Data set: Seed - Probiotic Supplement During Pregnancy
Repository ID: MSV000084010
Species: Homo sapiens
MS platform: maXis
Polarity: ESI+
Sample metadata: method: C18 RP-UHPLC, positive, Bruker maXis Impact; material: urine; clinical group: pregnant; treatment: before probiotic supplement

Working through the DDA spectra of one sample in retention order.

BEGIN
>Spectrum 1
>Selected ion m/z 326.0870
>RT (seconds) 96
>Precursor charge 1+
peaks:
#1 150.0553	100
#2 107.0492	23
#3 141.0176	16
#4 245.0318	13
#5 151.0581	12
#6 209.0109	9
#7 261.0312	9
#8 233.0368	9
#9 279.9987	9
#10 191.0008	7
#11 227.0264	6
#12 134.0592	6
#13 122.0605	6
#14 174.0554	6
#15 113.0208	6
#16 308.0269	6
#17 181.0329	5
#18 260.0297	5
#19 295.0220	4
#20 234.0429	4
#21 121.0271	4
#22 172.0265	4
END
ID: Ion formula C14H16NO8+; adduct and structure open.
Fragment ions: 245.0318: C12H7NO5+•; 174.0554: C10H8NO2+; 150.0553: C8H8NO2+; 141.0176: C6H5O4+; 134.0592: C8H8NO+; 122.0605: C7H8NO+; 107.0492: C7H7O+

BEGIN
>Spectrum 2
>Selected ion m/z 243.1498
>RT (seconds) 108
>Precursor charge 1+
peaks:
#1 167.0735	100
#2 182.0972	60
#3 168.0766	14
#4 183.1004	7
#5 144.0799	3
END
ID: Ion formula C15H19N2O+; adduct and structure open.
Candidates for C15H18N2O [M+H]+, with the chance of each: 2-(1-phenyl-1-pyridin-2-ylethoxy)ethanamine, CC(OCCN)(c1ccccc1)c1ccccn1, p=16%; C[N+](C)([O-])CC(c1ccccc1)c1ccccn1 (in silico), p=3%; something else, p=81%
Fragment ions: 182.0972: C13H12N+; 167.0735: C12H9N+•

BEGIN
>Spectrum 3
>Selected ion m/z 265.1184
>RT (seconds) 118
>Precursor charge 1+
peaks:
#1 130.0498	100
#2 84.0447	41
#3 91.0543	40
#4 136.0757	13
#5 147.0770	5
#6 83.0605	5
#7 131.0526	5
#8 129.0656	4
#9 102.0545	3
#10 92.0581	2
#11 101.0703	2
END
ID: C13H16N2O4, seen as [M+H]+. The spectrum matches Phenylacetylglutamine, c1(CC(=O)NC(CCC(N)=O)C(=O)O)ccccc1 (MSI level 2).
Fragment ions: 147.0770: C5H11N2O3+; 136.0757: C8H10NO+; 130.0498: C5H8NO3+; 129.0656: C5H9N2O2+; 102.0545: C4H8NO2+; 101.0703: C4H9N2O+; 91.0543: C7H7+ benzyl/tropylium; 84.0447: C4H6NO+; 83.0605: C4H7N2+

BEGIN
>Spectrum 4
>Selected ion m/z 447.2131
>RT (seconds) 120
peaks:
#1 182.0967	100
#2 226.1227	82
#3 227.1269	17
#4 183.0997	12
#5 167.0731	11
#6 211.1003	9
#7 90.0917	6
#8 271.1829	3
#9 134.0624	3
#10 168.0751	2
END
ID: Not annotated.

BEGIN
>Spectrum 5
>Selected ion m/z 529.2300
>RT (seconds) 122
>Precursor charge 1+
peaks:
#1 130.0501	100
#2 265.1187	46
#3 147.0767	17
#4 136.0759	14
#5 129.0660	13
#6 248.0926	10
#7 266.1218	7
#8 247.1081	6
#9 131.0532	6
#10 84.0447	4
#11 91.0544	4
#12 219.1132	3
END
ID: Ion formula C26H33N4O8+; adduct and structure open. Class: Carboxylic acids and derivatives.
Candidates for C13H16N2O4 [2M+H]+, with the chance of each: Phenylacetylglutamine, NC(=O)CCC(NC(=O)Cc1ccccc1)C(=O)O, p=30%; something else, p=70%
Fragment ions: 265.1187: C13H17N2O4+; 248.0926: C13H14NO4+; 247.1081: C13H15N2O3+; 147.0767: C5H11N2O3+; 136.0759: C8H10NO+; 130.0501: C5H8NO3+; 129.0660: C5H9N2O2+

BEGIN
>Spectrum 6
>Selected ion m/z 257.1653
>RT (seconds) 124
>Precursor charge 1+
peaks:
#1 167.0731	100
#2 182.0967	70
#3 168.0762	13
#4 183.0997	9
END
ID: C16H21N2O+; most likely C16H20N2O as [M+H]+. No structure assigned.
Candidates for C16H20N2O [M+H]+, with the chance of each: N-methyl-2-(1-phenyl-1-pyridin-2-ylethoxy)ethanamine, CNCCOC(C)(c1ccccc1)c1ccccn1, p=24%; something else, p=76%
Fragment ions: 182.0967: C13H12N+; 167.0731: C12H9N+•

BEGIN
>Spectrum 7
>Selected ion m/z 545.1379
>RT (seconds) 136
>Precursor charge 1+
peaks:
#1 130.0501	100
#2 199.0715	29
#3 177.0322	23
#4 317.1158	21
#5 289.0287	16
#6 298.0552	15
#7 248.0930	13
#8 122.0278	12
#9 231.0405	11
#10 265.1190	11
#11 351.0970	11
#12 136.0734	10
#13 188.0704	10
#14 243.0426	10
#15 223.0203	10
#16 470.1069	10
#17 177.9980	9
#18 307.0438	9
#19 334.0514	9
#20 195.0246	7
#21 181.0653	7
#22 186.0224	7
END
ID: C21H29N4O9S2+; most likely C21H28N4O9S2 as [M+H]+. No structure assigned. Class: Carboxylic acids and derivatives.
Candidates for C21H28N4O9S2 [M+H]+, with the chance of each: NC(CSSCC(NC(=O)CCC(NC(=O)Cc1ccccc1)C(=O)O)C(=O)NCC(=O)O)C(=O)O (in silico), p=20%; something else, p=80%
Fragment ions: 317.1158: C19H15N3O2+•; 298.0552: C12H12NO8+; 265.1190: C13H17N2O4+; 248.0930: C13H14NO4+; 199.0715: C8H11N2O4+; 195.0246: C4H7N2O7+; 188.0704: C11H10NO2+; 186.0224: C7H8NO3S+; 177.9980: C4H4NO7+; 130.0501: C5H8NO3+; 122.0278: C3H8NO2S+

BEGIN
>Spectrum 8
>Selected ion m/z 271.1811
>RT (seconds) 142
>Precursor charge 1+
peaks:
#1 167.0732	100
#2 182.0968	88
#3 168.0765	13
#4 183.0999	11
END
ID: [M+H]+ of C17H22N2O: Doxylamine, CN(C)CCOC(C)(c1ccccc1)c1ccccn1.
Candidates for C17H22N2O [M+H]+, with the chance of each: Doxylamine, CN(C)CCOC(C)(c1ccccc1)c1ccccn1, p=91%; something else, p=9%
Fragment ions: 182.0968: C13H12N+; 167.0732: C12H9N+•

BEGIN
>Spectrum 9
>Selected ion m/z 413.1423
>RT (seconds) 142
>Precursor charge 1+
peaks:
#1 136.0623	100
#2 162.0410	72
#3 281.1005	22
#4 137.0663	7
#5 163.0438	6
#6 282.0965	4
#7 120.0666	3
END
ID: [M+H]+, C15H20N6O8, CC(O)C(NC(=O)Nc1ncnc2c1ncn2C1OC(CO)C(O)C1O)C(=O)O, N6-Threonylcarbamoyladenosine [level 2]. Class: Nucleosides, nucleotides, and analogues > Purine nucleosides.
Fragment ions: 281.1005: C10H13N6O4+; 162.0410: C6H4N5O+; 136.0623: C5H6N5+ protonated adenine; 120.0666: C4H10NO3+

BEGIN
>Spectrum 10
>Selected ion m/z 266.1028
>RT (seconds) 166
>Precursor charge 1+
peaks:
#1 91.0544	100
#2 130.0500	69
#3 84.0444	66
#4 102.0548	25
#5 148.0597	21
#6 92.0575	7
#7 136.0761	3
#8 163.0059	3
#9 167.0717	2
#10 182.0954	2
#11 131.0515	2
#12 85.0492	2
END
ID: C13H15NO5, seen as [M+H]+. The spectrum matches N-Phenylacetylglutamic acid, O=C(O)CCC(NC(=O)Cc1ccccc1)C(=O)O (MSI level 2). Belongs to Organic acids and derivatives > Carboxylic acids and derivatives.
Fragment ions: 148.0597: C5H10NO4+; 130.0500: C5H8NO3+; 102.0548: C4H8NO2+; 91.0544: C7H7+ benzyl/tropylium; 84.0444: C4H6NO+

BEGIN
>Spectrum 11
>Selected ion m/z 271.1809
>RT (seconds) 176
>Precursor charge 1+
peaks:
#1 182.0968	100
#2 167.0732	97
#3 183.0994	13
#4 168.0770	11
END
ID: [M+H]+ of C17H22N2O: Doxylamine, CN(C)CCOC(C)(c1ccccc1)c1ccccn1. Class: Benzene and substituted derivatives.
Candidates for C17H22N2O [M+H]+, with the chance of each: Doxylamine, CN(C)CCOC(C)(c1ccccc1)c1ccccn1, p=91%; something else, p=9%
Fragment ions: 182.0968: C13H12N+; 167.0732: C12H9N+•

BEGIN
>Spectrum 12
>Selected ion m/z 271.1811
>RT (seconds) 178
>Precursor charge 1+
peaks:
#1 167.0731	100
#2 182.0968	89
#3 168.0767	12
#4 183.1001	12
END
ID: Neutral formula C17H22N2O ([M+H]+); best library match Doxylamine, SMILES CN(C)CCOC(C)(c1ccccc1)c1ccccn1. Belongs to Benzenoids / Benzene and substituted derivatives.
Fragment ions: 182.0968: C13H12N+; 167.0731: C12H9N+•

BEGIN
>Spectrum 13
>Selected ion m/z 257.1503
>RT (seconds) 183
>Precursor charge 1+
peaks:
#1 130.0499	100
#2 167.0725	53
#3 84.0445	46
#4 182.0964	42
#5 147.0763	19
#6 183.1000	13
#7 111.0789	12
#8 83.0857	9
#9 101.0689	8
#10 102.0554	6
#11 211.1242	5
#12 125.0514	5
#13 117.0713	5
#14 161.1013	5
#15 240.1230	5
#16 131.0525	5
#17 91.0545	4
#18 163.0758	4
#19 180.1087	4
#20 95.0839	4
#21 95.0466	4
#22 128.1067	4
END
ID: Ion formula C12H21N2O4+; adduct and structure open. Class: Carboxylic acids and derivatives.
Candidates for C12H20N2O4 [M+H]+, with the chance of each: C=CCCCCC(=O)NC(CCC(N)=O)C(=O)O (in silico), p=12%; N(2)-[(2E)-3-methylhex-2-enoyl]-glutamine, CCCC(C)=CC(=O)NC(CCC(N)=O)C(=O)O, p=6%; something else, p=82%
Fragment ions: 240.1230: C12H18NO4+; 167.0725: C12H9N+•; 163.0758: C10H11O2+; 147.0763: C5H11N2O3+; 130.0499: C5H8NO3+; 128.1067: C7H14NO+; 102.0554: C4H8NO2+; 91.0545: C7H7+; 84.0445: C4H6NO+; 83.0857: C6H11+

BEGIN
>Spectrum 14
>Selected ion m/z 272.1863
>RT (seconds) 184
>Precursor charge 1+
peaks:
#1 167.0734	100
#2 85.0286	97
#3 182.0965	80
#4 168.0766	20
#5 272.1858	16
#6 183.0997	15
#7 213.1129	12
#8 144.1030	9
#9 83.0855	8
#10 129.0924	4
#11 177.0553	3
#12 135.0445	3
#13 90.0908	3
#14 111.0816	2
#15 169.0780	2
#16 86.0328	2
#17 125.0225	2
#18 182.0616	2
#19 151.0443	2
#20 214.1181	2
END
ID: CAR 7:1, C14H25NO4, [M+H]+; acylcarnitine by its class-specific fragments.
Fragment ions: 272.1858: precursor; 213.1129: C11H17O4+; 144.1030: C7H14NO2+; 85.0286: C4H5O2+; 83.0855: C6H11+

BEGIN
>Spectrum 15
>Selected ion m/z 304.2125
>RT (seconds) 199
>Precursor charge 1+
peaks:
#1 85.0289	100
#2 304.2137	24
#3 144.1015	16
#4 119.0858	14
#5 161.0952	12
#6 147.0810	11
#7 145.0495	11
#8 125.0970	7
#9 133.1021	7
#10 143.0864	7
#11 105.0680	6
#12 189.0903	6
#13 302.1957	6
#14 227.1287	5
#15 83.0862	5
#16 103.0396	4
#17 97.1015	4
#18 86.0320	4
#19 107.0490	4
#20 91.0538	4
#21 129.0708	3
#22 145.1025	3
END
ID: Lipid: CAR 8:0;O (C15H29NO5, [M+H]+).
Fragment ions: 304.2137: precursor; 227.1287: C12H19O4+; 147.0810: C10H11O+; 145.0495: C6H9O4+; 144.1015: C7H14NO2+; 143.0864: C11H11+; 133.1021: C10H13+; 125.0970: C8H13O+; 119.0858: C9H11+; 103.0396: C4H7O3+; 97.1015: C7H13+; 85.0289: C4H5O2+; 83.0862: C6H11+

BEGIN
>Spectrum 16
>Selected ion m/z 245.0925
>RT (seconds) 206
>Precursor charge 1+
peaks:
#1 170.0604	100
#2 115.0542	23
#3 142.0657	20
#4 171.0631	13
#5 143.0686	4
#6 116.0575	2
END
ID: C13H13N2O3+; most likely C13H12N2O3 as [M+H]+. No structure assigned. Class: Carboxylic acids and derivatives.
Candidates for C13H12N2O3 [M+H]+, with the chance of each: Indolyl-3-acryloylglycine, O=C(O)CNC(=O)C=Cc1c[nH]c2ccccc12, p=30%; 2-[3-(1H-indol-2-yl)prop-2-enoylamino]acetic acid, O=C(O)CNC(=O)C=Cc1cc2ccccc2[nH]1, p=18%; something else, p=52%
Fragment ions: 170.0604: C11H8NO+; 142.0657: C10H8N+; 115.0542: C9H7+

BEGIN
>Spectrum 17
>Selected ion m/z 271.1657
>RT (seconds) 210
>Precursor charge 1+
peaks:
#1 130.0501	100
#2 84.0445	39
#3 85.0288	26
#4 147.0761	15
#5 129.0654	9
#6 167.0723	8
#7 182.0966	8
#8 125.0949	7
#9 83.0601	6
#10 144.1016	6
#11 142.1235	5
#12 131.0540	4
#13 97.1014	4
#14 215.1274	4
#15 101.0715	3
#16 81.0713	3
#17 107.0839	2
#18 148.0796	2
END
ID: C13H23N2O4+; most likely C13H22N2O4 as [M+H]+. No structure assigned.
Fragment ions: 215.1274: C11H19O4+; 182.0966: C13H12N+; 147.0761: C5H11N2O3+; 144.1016: C7H14NO2+; 142.1235: C8H16NO+; 130.0501: C5H8NO3+; 129.0654: C5H9N2O2+; 97.1014: C7H13+; 85.0288: C4H5O2+; 84.0445: C4H6NO+; 83.0601: C4H7N2+

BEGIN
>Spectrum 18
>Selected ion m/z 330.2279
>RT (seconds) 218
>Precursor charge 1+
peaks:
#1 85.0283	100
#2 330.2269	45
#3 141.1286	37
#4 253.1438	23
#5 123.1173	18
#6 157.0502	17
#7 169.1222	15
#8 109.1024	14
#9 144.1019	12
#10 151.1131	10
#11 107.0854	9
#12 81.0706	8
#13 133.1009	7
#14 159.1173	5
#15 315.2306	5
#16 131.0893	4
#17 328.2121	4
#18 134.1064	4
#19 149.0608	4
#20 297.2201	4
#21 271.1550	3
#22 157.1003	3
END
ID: Level 3: CAR 10:1;O | C17H31NO5 | [M+H]+.
Fragment ions: 330.2269: precursor; 253.1438: C14H21O4+; 169.1222: C10H17O2+; 159.1173: C12H15+; 157.0502: C7H9O4+; 144.1019: C7H14NO2+; 141.1286: C9H17O+; 133.1009: C10H13+; 123.1173: C9H15+; 107.0854: C8H11+; 85.0283: C4H5O2+; 81.0706: C6H9+

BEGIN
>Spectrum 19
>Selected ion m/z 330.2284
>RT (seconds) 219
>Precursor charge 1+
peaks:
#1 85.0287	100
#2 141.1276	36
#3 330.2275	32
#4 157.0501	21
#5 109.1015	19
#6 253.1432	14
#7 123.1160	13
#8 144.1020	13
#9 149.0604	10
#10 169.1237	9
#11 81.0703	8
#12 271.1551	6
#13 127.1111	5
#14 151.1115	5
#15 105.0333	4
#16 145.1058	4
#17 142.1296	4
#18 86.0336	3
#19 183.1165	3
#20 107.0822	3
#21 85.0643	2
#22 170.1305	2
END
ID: acylcarnitine; CAR 10:1;O; C17H31NO5; [M+H]+. The places of the oxygens and of any double bond are not determined.
Fragment ions: 330.2275: precursor; 271.1551: C14H23O5+; 253.1432: C14H21O4+; 157.0501: C7H9O4+; 151.1115: C10H15O+; 149.0604: C9H9O2+; 144.1020: C7H14NO2+; 141.1276: C9H17O+; 127.1111: C8H15O+; 123.1160: C9H15+; 109.1015: C8H13+; 105.0333: C7H5O+; 85.0287: C4H5O2+; 81.0703: C6H9+

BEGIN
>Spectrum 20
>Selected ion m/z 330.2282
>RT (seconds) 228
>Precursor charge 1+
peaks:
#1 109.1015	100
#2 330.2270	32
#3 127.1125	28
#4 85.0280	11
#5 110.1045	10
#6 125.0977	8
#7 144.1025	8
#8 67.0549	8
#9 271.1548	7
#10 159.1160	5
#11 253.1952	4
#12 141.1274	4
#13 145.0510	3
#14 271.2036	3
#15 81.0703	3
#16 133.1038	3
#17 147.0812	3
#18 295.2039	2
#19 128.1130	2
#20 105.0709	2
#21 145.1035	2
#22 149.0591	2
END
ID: Ion formula C17H32NO5+; adduct and structure open.
Fragment ions: 330.2270: precursor; 271.1548: C14H23O5+; 144.1025: C7H14NO2+; 127.1125: C8H15O+; 109.1015: C8H13+; 85.0280: C4H5O2+; 67.0549: C5H7+

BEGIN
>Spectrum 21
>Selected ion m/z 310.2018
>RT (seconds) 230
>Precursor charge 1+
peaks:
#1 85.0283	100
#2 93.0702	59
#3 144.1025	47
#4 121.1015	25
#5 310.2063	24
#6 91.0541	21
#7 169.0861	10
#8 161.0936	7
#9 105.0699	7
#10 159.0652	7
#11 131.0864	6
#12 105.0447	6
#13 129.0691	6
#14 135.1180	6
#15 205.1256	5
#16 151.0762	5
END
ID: Ion formula C17H28NO4+; adduct and structure open.
Fragment ions: 169.0861: C9H13O3+; 159.0652: C7H11O4+; 151.0762: C9H11O2+; 144.1025: C7H14NO2+; 131.0864: C10H11+; 129.0691: C10H9+; 121.1015: C9H13+; 105.0699: C8H9+; 93.0702: C7H9+; 91.0541: C7H7+; 85.0283: C4H5O2+

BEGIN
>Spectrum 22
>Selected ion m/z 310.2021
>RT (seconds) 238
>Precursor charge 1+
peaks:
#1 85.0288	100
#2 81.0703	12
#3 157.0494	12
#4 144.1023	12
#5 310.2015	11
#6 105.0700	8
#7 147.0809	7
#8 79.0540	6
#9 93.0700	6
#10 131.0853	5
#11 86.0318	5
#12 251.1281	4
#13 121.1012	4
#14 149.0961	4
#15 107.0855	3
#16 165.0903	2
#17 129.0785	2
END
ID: CAR 10:3, C17H27NO4, [M+H]+; acylcarnitine by its class-specific fragments.
Fragment ions: 310.2015: precursor; 251.1281: C14H19O4+; 157.0494: C7H9O4+; 147.0809: C10H11O+; 144.1023: C7H14NO2+; 131.0853: C10H11+; 121.1012: C9H13+; 105.0700: C8H9+; 93.0700: C7H9+; 85.0288: C4H5O2+; 81.0703: C6H9+; 79.0540: C6H7+

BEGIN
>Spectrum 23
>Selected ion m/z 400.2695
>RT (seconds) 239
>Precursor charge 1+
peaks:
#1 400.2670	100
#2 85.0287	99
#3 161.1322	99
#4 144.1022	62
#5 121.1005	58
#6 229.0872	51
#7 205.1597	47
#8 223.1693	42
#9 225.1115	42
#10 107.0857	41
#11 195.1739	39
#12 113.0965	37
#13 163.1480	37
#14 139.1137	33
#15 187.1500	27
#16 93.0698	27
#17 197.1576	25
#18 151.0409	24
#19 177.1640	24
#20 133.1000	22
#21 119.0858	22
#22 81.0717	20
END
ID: Fragments are those of a acylcarnitine. Mass fits CAR 14:2;O2, C21H37NO6, as [M+H]+.
Fragment ions: 400.2670: precursor; 225.1115: C12H17O4+; 223.1693: C14H23O2+; 205.1597: C14H21O+; 195.1739: C13H23O+; 177.1640: C13H21+; 163.1480: C12H19+; 161.1322: C12H17+; 144.1022: C7H14NO2+; 121.1005: C9H13+; 119.0858: C9H11+; 113.0965: C7H13O+; 107.0857: C8H11+; 93.0698: C7H9+; 85.0287: C4H5O2+

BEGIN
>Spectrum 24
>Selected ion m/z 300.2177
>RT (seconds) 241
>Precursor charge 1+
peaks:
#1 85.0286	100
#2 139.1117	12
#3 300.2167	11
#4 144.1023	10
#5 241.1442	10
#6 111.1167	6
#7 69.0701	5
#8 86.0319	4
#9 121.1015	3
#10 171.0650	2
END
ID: Level 3: CAR 9:1 | C16H29NO4 | [M+H]+.
Fragment ions: 300.2167: precursor; 241.1442: C13H21O4+; 144.1023: C7H14NO2+; 139.1117: C9H15O+; 111.1167: C8H15+; 85.0286: C4H5O2+; 69.0701: C5H9+

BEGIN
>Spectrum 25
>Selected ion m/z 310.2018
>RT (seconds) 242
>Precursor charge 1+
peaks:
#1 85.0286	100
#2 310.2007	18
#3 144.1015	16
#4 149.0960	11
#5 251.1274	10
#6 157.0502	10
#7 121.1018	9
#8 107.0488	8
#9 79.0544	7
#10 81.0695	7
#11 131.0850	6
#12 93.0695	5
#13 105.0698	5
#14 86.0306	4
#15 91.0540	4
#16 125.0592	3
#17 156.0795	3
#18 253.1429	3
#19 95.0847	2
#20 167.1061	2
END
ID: Fragments are those of a acylcarnitine. Mass fits CAR 10:3, C17H27NO4, as [M+H]+.
Fragment ions: 310.2007: precursor; 251.1274: C14H19O4+; 157.0502: C7H9O4+; 149.0960: C10H13O+; 144.1015: C7H14NO2+; 131.0850: C10H11+; 121.1018: C9H13+; 107.0488: C7H7O+; 105.0698: C8H9+; 93.0695: C7H9+; 85.0286: C4H5O2+; 81.0695: C6H9+; 79.0544: C6H7+
